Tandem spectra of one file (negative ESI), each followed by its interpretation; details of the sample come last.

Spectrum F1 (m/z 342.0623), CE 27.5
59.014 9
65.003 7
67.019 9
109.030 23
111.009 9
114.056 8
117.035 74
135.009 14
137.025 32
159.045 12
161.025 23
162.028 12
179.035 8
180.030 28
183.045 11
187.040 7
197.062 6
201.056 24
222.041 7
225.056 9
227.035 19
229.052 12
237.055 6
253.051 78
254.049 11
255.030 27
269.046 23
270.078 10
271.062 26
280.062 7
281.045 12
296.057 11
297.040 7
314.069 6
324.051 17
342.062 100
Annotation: Composition C17H12NO7-; not identified further. (p = 1.00).

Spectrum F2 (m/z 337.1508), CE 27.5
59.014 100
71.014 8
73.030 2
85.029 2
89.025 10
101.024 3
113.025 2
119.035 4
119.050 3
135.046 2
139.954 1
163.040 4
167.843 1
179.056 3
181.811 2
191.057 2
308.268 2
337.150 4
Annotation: Best ion formula, uncertain: C14H25O9-. (p = 0.89).

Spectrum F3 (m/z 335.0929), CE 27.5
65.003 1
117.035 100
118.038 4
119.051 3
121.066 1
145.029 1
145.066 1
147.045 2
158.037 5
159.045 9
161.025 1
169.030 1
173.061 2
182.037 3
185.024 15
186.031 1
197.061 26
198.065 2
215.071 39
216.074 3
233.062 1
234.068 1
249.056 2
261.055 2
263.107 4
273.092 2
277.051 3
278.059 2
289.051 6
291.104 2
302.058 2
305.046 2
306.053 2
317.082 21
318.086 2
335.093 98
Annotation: Likely formula C20H16O5 ([M-H]-, ion C20H15O5-). (p = 1.00).

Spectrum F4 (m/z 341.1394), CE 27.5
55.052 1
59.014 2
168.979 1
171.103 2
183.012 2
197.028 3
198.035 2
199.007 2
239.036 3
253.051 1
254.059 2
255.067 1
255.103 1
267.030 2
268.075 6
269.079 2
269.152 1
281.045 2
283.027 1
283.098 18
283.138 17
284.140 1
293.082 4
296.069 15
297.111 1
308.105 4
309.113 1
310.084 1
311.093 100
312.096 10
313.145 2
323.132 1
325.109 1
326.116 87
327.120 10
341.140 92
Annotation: Composition C20H21O5-; not identified further. (p = 1.00).

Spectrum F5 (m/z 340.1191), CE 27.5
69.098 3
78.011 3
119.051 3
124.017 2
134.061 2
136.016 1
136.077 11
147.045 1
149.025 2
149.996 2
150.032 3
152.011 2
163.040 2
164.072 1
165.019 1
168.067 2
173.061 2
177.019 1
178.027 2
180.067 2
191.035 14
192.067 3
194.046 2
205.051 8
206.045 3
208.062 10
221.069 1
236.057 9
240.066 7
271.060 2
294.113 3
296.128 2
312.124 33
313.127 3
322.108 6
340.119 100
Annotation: Composition C19H18NO5-; not identified further. (p = 1.00).

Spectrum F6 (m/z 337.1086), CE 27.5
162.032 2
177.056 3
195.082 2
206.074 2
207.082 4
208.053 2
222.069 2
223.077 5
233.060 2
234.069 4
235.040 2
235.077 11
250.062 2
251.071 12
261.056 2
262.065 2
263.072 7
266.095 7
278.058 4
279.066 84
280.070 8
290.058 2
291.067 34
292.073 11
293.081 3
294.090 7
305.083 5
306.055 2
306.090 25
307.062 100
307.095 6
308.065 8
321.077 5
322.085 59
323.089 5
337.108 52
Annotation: Composition C20H17O5-; not identified further. (p = 1.00).

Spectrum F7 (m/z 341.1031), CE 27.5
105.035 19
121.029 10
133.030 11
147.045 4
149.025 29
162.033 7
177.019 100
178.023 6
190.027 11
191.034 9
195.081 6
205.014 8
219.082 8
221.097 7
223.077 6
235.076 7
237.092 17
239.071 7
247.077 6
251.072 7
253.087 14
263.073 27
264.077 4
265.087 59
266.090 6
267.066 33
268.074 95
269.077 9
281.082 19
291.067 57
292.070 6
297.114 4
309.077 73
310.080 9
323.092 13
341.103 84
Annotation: Composition C19H17O6-; not identified further. (p = 1.00).

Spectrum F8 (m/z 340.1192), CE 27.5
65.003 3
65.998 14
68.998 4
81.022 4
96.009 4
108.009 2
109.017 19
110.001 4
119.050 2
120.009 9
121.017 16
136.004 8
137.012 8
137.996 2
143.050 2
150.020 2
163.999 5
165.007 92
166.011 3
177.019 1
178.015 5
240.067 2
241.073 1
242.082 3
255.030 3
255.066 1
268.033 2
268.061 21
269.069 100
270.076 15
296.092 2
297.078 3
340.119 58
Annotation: Composition C19H18NO5-; not identified further. (p = 0.96).

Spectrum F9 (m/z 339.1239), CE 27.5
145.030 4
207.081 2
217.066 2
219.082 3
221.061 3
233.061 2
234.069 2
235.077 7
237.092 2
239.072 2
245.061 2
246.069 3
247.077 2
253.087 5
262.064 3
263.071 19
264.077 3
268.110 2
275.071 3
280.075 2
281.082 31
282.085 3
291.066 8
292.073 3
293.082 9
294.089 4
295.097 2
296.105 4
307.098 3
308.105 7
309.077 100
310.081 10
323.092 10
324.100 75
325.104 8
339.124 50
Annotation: Likely formula C20H20O5 ([M-H]-, ion C20H19O5-). (p = 0.99).

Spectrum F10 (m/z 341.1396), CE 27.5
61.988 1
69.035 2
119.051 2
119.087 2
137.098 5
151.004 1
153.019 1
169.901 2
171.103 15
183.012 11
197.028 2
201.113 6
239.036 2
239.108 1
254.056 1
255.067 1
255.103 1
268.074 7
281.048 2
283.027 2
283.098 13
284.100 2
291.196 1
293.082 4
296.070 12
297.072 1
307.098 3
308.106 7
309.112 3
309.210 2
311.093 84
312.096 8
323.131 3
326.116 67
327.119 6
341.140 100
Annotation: Formula only (level 4): ion C20H21O5-; adduct uncertain.

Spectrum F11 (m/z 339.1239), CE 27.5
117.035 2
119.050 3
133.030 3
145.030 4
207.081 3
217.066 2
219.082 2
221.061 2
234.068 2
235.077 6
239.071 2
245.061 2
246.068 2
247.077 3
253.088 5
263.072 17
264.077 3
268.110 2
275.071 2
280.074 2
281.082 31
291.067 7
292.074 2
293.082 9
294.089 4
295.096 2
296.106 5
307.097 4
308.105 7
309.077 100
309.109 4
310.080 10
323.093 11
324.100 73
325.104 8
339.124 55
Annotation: Likely formula C20H20O5 ([M-H]-, ion C20H19O5-). (p = 0.99).

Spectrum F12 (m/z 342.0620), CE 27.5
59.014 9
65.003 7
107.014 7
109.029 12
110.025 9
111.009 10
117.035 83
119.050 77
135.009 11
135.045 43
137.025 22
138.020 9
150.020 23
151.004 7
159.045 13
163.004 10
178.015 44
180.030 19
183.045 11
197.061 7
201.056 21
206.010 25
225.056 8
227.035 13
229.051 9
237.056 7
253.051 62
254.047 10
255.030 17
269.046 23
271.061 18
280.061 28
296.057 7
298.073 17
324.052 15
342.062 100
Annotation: Composition C17H12NO7-; not identified further. (p = 1.00).

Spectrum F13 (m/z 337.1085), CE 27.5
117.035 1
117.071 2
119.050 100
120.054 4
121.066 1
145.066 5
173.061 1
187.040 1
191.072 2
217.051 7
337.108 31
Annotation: Composition C20H17O5-; not identified further. (p = 0.99).

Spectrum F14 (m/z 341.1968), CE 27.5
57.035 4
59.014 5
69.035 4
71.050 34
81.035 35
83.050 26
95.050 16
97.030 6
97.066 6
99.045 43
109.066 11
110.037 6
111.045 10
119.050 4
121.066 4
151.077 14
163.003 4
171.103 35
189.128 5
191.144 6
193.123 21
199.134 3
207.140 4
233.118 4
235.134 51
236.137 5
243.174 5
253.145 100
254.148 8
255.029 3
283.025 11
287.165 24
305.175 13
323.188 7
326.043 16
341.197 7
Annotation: Likely formula C18H30O6 ([M-H]-, ion C18H29O6-). (p = 0.97).

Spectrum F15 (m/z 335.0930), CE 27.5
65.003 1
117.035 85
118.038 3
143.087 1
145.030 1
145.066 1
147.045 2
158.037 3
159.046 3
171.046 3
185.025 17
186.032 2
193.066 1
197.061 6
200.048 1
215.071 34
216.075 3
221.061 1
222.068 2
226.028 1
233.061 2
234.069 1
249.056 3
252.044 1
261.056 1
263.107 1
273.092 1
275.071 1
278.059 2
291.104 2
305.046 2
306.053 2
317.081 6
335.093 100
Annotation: Likely formula C20H16O5 ([M-H]-, ion C20H15O5-). (p = 1.00).

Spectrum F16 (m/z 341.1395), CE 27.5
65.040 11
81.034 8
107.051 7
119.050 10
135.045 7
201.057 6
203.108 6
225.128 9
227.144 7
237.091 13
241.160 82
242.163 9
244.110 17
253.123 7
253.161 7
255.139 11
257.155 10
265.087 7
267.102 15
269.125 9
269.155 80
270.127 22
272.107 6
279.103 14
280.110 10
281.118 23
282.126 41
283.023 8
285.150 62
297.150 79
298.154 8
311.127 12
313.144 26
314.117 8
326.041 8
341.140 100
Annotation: Composition C20H21O5-; not identified further. (p = 1.00).

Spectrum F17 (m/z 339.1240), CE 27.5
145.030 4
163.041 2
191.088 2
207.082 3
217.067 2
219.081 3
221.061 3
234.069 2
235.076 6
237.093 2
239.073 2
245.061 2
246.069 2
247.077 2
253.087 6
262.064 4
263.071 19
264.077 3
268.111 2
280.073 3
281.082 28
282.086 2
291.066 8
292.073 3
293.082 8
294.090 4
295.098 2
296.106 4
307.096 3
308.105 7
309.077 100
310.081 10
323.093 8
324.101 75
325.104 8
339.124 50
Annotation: Likely formula C20H20O5 ([M-H]-, ion C20H19O5-). (p = 0.99).

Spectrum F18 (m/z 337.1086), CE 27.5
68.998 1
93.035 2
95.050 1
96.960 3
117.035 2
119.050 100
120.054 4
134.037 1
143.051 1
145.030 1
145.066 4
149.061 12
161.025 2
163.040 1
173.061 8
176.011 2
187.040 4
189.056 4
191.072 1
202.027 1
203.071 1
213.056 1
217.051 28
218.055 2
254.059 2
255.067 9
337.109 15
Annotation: Composition C20H17O5-; not identified further. (p = 0.99).

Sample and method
Source given for the study: Scutellaria barbata
Acquired on: Q Exactive
Study: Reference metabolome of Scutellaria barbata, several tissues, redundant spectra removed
